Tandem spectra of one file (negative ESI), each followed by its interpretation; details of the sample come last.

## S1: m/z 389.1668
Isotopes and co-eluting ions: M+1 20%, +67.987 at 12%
74.0249 : 0.10 <C2H4NO2->, 96.9602 : 0.08, 253.0829 : 0.14 <C11H13N2O5- (C4H12N2O3 lost)>, 266.1141 : 0.25 <C12H16N3O4- (C3H9NO4 lost)>, 292.1298 : 0.09 <C14H18N3O4- (CH7NO4 lost)>, 301.1151 : 0.19 <C11H17N4O6- (C4H8O2 lost)>, 310.1034 : 1.00 <C13H16N3O6- (C2H9NO2 lost)>, 341.1479 : 0.07, 354.1309 : 0.24 <C15H20N3O7- (H2O + NH3 lost)>, 371.1559 : 0.15 <C15H23N4O7- (H2O lost)>
-> Ion C15H25N4O8-, likely [M-H]- of C15H26N4O8; structure open. Class: Polypeptides. RT = 75 s CE 30.

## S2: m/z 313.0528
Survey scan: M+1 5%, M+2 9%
80.9654 : 0.16 <HO3S->, 112.9374 : 0.11 <HO3S2->, 114.0559 : 0.09 <C5H8NO2- (C4H9NO4S2 lost)>, 155.1189 : 0.31 <C8H15N2O- (CH2O5S2 lost)>, 187.0905 : 0.44 <C8H15N2OS- (CH2O5S lost)>, 231.0803 : 0.18 <C9H15N2O3S- (H2O3S lost)>, 233.0959 : 1.00 <C9H17N2O3S- (SO3 lost)>, 249.0890 : 0.15, 301.0865 : 0.07, 313.0526 : 0.61 <C9H17N2O6S2- (precursor)>
-> Ion C9H17N2O6S2-, likely [M-H]- of C9H18N2O6S2; structure open. Class: Carboxylic acids and derivatives. RT = 76 s CE 30.

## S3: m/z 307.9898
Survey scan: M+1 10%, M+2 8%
96.9599 : 0.03, 148.0402 : 0.08 <C8H6NO2- (CH4O5S2 lost)>, 150.0558 : 0.31 <C8H8NO2- (CH2O5S2 lost)>, 182.0277 : 0.09 <C8H8NO2S- (CH2O5S lost)>, 193.0976 : 0.03, 194.0455 : 0.14 <C9H8NO4- (H2O3S2 lost)>, 217.8595 : 0.03, 226.0174 : 0.05 <C9H8NO4S- (H2O3S lost)>, 228.0331 : 1.00 <C9H10NO4S- (SO3 lost)>, 307.9897 : 0.21 <C9H10NO7S2- (precursor)>
-> Ion C9H10NO7S2-, likely [M-H]- of C9H11NO7S2; structure open. RT = 76 s CE 30.

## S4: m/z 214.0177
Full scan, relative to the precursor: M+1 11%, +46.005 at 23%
80.9650 : 1.00 <HO3S- (C8H7NO lost)>, 122.8946 : 0.09, 125.8728 : 0.10, 168.8877 : 0.16, 169.8161 : 0.03, 186.8972 : 0.06, 214.0178 : 0.13 <C8H8NO4S- (precursor)>
-> Ion C8H8NO4S-, likely [M-H]- of C8H9NO4S; structure open. RT = 76 s CE 30.
Ranked candidates for C8H9NO4S [M-H]-: benzamidomethanesulfonic acid, O=C(NCS(=O)(=O)O)c1ccccc1, p=10%; something else, p=90%

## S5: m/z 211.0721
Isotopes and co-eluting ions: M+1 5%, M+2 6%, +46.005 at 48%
80.9653 : 0.14, 149.0727 : 0.04, 152.0143 : 0.05, 167.0823 : 1.00 <C8H11N2O2- (CO2 lost)>, 211.0719 : 0.81 <C9H11N2O4- (precursor)>
-> Ion C9H11N2O4-, likely [M-H]- of C9H12N2O4; structure open. RT = 76 s CE 30.

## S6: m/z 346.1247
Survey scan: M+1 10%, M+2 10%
61.9882 : 0.07, 115.0511 : 0.37 <C4H7N2O2->, 124.0401 : 0.10 <C6H6NO2->, 131.0460 : 0.10 <C4H7N2O3->, 159.0770 : 0.09 <C6H11N2O3- (C7H9NO5 lost)>, 168.0299 : 1.00 <C7H6NO4- (C6H14N2O4 lost)>, 196.0610 : 0.13 <C9H10NO4- (C4H10N2O4 lost)>, 209.0924 : 0.08 <C10H13N2O3- (C3H7NO5 lost)>, 284.1248 : 0.11 <C12H18N3O5- (CH2O3 lost)>, 302.1346 : 0.12 <C12H20N3O6- (CO2 lost)>
-> Ion C13H20N3O8-, likely [M-H]- of C13H21N3O8; structure open. RT = 78 s CE 30.
Ranked candidates for C13H21N3O8 [M-H]-: CC(=O)NC(C(=O)NC(CC(=O)O)C(=O)NC(C)C(=O)O)C(C)O (in silico), p=20%; something else, p=80%

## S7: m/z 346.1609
115.0509 : 0.37 <C4H7N2O2->, 128.0352 : 0.17 <C5H6NO3->, 168.0300 : 1.00 <C7H6NO4- (C7H18N2O3 lost)>, 196.0620 : 0.15 <C9H10NO4- (C5H14N2O3 lost)>, 209.0933 : 0.42 <C10H13N2O3- (C4H11NO4 lost)>, 227.1038 : 0.18 <C10H15N2O4- (C4H9NO3 lost)>, 240.1353 : 0.25 <C11H18N3O3- (C3H6O4 lost)>, 284.1247 : 0.45 <C12H18N3O5- (C2H6O2 lost)>, 302.1352 : 0.69 <C12H20N3O6- (C2H4O lost)>, 346.1602 : 0.39 <C14H24N3O7- (precursor)>
-> Ion C14H24N3O7-, likely [M-H]- of C14H25N3O7; structure open. RT = 79 s CE 30.
Ranked candidates for C14H25N3O7 [M-H]-: Glu-Val-Thr, CC(C)C(NC(=O)C(N)CCC(=O)O)C(=O)NC(C(=O)O)C(C)O, p=21%; something else, p=79%

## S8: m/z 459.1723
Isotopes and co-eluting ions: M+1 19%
115.0512 : 0.14 <C4H7N2O2->, 145.0617 : 1.00 <C5H9N2O3->, 154.0148 : 0.08 <C6H4NO4->, 171.0769 : 0.57 <C7H11N2O3->, 213.0507 : 0.09 <C8H9N2O5->, 215.1031 : 0.60 <C9H15N2O4->, 225.0883 : 0.12 <C10H13N2O4->, 243.0615 : 0.43 <C9H11N2O6->, 261.8536 : 0.07, 459.1677 : 0.10 <C18H27N4O10- (precursor)>
-> Ion formula C18H27N4O10-; adduct and structure open. Class: Polypeptides. RT = 82 s CE 30.

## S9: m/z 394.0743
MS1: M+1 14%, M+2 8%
96.9600 : 0.15 <HO4S->, 112.9371 : 0.81 <HO3S2->, 114.0559 : 0.68 <C5H8NO2->, 199.0545 : 0.11 <C8H11N2O2S- (C5H9NO5S lost)>, 233.1709 : 0.07, 279.0096 : 0.33, 280.1301 : 0.69 <C13H18N3O4- (H2O3S2 lost)>, 314.1175 : 1.00 <C13H20N3O4S- (SO3 lost)>, 350.0874 : 0.08, 394.0740 : 0.83 <C13H20N3O7S2- (precursor)>
-> Ion formula C13H20N3O7S2-; adduct and structure open. RT = 83 s CE 30.

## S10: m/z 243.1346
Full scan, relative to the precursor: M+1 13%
87.0087 : 1.00 <C3H3O3- (C8H16N2O lost)>, 93.0344 : 0.06 <C6H5O- (C5H14N2O3 lost)>, 111.0449 : 0.09 <C6H7O2- (C5H12N2O2 lost)>, 130.0506 : 0.44 <C5H8NO3- (C6H11NO lost)>, 137.0247 : 0.08, 143.1190 : 0.49 <C7H15N2O- (C4H4O3 lost)>, 155.0356 : 0.07 <C7H7O4- (C4H12N2 lost)>, 171.1133 : 0.45 <C8H15N2O2- (C3H4O2 lost)>, 181.1345 : 0.51 <C10H17N2O- (CH2O3 lost)>, 243.1344 : 0.96 <C11H19N2O4- (precursor)>
-> Ion C11H19N2O4-, likely [M-H]- of C11H20N2O4; structure open. Class: Carboxylic acids and derivatives. RT = 83 s CE 30.
Ranked candidates for C11H20N2O4 [M-H]-: CC(C)CC(N)C(=O)N1CC(O)CC1C(=O)O, p=30%; isoleucyl-hydroxyproline, CCC(C)C(N)C(=O)N1CC(O)CC1C(=O)O, p=24%; something else, p=46%

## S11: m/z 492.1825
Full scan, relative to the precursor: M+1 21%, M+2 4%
89.0245 : 0.07 <C3H5O3->, 122.0244 : 0.05 <C6H4NO2->, 128.0349 : 0.19 <C5H6NO3->, 146.0456 : 0.05 <C5H8NO4->, 160.0610 : 0.26 <C6H10NO4->, 199.0721 : 0.03, 245.1139 : 0.05 <C10H17N2O5->, 289.1034 : 1.00 <C11H17N2O7->, 433.2622 : 0.09, 434.2667 : 0.04
-> Ion C19H30N3O12-, likely [M-H]- of C19H31N3O12; structure open. RT = 84 s CE 30.
Ranked candidates for C19H31N3O12 [M-H]-: CC(=O)NC1C(O)OC(CO)C(O)C1OC(C)C(=O)NC(C)C(=O)NC(CCC(=O)O)C(=O)O, p=13%; CC(=O)N(C(C)C(=O)NC(CCC(=O)O)C(=O)O)C1OC(CO)C(O)C(OC(C)C(=O)O)C1N, p=5%; something else, p=82%

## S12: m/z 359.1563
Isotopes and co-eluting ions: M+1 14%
61.9883 : 0.23, 85.0294 : 0.47 <C4H5O2->, 131.0463 : 0.37 <C4H7N2O3->, 145.0623 : 0.32 <C5H9N2O3->, 154.0148 : 0.17 <C6H4NO4->, 209.0930 : 0.36 <C10H13N2O3- (C4H10N2O4 lost)>, 226.1186 : 0.21 <C10H16N3O3- (C4H7NO4 lost)>, 257.0781 : 0.26 <C10H13N2O6- (C4H10N2O lost)>, 324.1187 : 1.00 <C14H18N3O6- (H2O + NH3 lost)>, 341.1465 : 0.82 <C14H21N4O6- (H2O lost)>
-> Ion formula C14H23N4O7-; adduct and structure open. RT = 84 s CE 30.

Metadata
Sample origin: Mus musculus
Acquired on: Thermo Orbitrap Exploris 120
Study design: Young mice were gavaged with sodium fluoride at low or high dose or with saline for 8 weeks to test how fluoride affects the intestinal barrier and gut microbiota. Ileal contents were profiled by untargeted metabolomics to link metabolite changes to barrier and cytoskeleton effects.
Strain: C57BL/6J
Extract: 80% methanol-water
Material: ileal contents
Treatment: sodium fluoride (gavage)
Dose: 24 mg/kg
Time: 8 weeks
Title: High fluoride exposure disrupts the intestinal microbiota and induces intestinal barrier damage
